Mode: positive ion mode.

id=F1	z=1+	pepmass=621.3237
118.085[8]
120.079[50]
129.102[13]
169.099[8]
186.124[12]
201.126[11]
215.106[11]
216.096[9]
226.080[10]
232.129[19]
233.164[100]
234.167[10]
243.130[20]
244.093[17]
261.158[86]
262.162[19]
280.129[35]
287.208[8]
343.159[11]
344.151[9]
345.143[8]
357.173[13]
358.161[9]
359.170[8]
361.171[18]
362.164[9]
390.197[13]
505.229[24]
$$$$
Ion C29H45N6O9+, likely [M+H]+ of C29H44N6O9; structure open. Class: Carboxylic acids and derivatives. RT = 210 s.
Candidates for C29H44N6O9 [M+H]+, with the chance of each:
  6% CCC(C)C(NC(=O)C(N)Cc1ccccc1)C(=O)NC(CCC(=O)O)C(=O)NC(CC(N)=O)C(=O)NC(C(=O)O)C(C)C (in silico)
  5% CC(C)CC(NC(=O)C(N)Cc1ccccc1)C(=O)NC(CCC(=O)O)C(=O)NC(CC(N)=O)C(=O)NC(C(=O)O)C(C)C (in silico)
  89% something else
Assigned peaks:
  m/z 390.197 C15H28N5O7+
  m/z 362.164 C13H24N5O7+
  m/z 359.170 C18H23N4O4+
  m/z 357.173 C15H25N4O6+
  m/z 345.143 C18H21N2O5+
  m/z 343.159 C14H23N4O6+
  m/z 261.158 C15H21N2O2+
  m/z 243.130 C9H17N5O3+•
  m/z 233.164 C14H21N2O+
  m/z 232.129 C9H18N3O4+
  m/z 226.080 C9H12N3O4+
  m/z 216.096 C8H14N3O4+
  m/z 215.106 C14H15O2+
  m/z 201.126 C14H17O+
  m/z 129.102 C6H13N2O+
  m/z 120.079 C8H10N+
  m/z 118.085 C5H12NO2+

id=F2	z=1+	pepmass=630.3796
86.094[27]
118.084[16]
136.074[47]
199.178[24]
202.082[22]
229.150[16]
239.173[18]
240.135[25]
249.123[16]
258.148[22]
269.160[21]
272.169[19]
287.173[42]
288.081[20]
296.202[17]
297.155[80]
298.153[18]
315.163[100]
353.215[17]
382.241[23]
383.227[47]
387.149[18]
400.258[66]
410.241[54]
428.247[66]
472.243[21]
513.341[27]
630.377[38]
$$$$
Ion C28H52N7O9+, likely [M+H]+ of C28H51N7O9; structure open. RT = 213 s.
Assigned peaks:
  m/z 630.377 C28H52N7O9+ precursor
  m/z 513.341 C27H43N7O3+•
  m/z 472.243 C25H34N3O6+
  m/z 428.247 C19H34N5O6+
  m/z 387.149 C15H23N4O8+
  m/z 298.153 C17H20N3O2+
  m/z 297.155 C13H21N4O4+
  m/z 296.202 C9H26N7O4+
  m/z 287.173 C17H23N2O2+
  m/z 272.169 C11H22N5O3+
  m/z 258.148 C16H20NO2+
  m/z 249.123 C13H17N2O3+
  m/z 239.173 C13H23N2O2+
  m/z 136.074 C6H8N4+•

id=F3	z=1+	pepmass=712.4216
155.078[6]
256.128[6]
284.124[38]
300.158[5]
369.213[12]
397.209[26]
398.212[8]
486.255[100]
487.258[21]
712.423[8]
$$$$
Ion C33H58N7O10+, likely [M+H]+ of C33H57N7O10; structure open. Class: Carboxylic acids and derivatives. RT = 217 s.
Assigned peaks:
  m/z 712.423 C33H58N7O10+ precursor
  m/z 486.255 C21H36N5O8+
  m/z 300.158 C18H22NO3+
  m/z 284.124 C13H14N7O+

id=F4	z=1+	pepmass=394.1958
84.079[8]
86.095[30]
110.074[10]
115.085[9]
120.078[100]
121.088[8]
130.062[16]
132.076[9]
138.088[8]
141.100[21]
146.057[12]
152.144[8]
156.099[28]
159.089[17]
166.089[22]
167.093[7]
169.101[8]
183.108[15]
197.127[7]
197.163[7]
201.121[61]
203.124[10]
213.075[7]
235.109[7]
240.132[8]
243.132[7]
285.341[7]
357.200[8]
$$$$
Ion C19H28N3O6+, likely [M+H]+ of C19H27N3O6; structure open. RT = 218 s.
Candidates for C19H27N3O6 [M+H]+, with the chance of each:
  8% Asp-Leu-Phe, CC(C)CC(NC(=O)C(N)CC(=O)O)C(=O)NC(Cc1ccccc1)C(=O)O
  7% Asp-Ile-Phe, CCC(C)C(NC(=O)C(N)CC(=O)O)C(=O)NC(Cc1ccccc1)C(=O)O
  5% Leu-Asp-Phe, CC(C)CC(N)C(=O)NC(CC(=O)O)C(=O)NC(Cc1ccccc1)C(=O)O
  4% Glu-Val-Phe, CC(C)C(NC(=O)C(N)CCC(=O)O)C(=O)NC(Cc1ccccc1)C(=O)O
  4% Leu-Phe-Asp, CC(C)CC(N)C(=O)NC(Cc1ccccc1)C(=O)NC(CC(=O)O)C(=O)O
  72% something else
Assigned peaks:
  m/z 243.132 C11H19N2O4+
  m/z 240.132 C11H18N3O3+
  m/z 235.109 C17H15O+
  m/z 213.075 C10H13O5+
  m/z 201.121 C9H17N2O3+
  m/z 197.163 C11H21N2O+
  m/z 197.127 C10H17N2O2+
  m/z 132.076 C4H10N3O2+
  m/z 115.085 C5H11N2O+
  m/z 84.079 C5H10N+

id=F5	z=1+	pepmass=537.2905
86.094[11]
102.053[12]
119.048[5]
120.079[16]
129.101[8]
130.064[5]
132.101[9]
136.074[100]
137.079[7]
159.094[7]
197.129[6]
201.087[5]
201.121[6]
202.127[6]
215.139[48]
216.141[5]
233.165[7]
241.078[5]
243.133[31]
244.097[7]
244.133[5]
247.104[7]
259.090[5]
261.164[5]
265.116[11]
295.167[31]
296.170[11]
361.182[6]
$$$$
Ion C26H41N4O8+, likely [M+H]+ of C26H40N4O8; structure open. Class: Polypeptides. RT = 222 s.
Assigned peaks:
  m/z 295.167 C20H23O2+
  m/z 265.116 C13H17N2O4+
  m/z 259.090 C10H15N2O6+
  m/z 244.133 C15H18NO2+
  m/z 243.133 C11H19N2O4+
  m/z 215.139 C10H19N2O3+
  m/z 201.087 C8H13N2O4+
  m/z 136.074 C8H10NO+
  m/z 132.101 C6H14NO2+
  m/z 130.064 C9H8N+
  m/z 129.101 C6H13N2O+
  m/z 120.079 C8H10N+
  m/z 119.048 C8H7O+
  m/z 102.053 C4H8NO2+

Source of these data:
Organism: Homo sapiens
Acquired on: maXis
Study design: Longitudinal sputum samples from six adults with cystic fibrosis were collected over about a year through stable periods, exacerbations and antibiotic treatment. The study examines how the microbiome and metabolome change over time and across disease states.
Sample: material: sputum; method: Bruker maXis Impact II, C18 reversed-phase LC-MS/MS; extract: ethyl acetate and methanol; clinical group: cystic fibrosis
Dataset: Longitudinal CF Sputum Samples
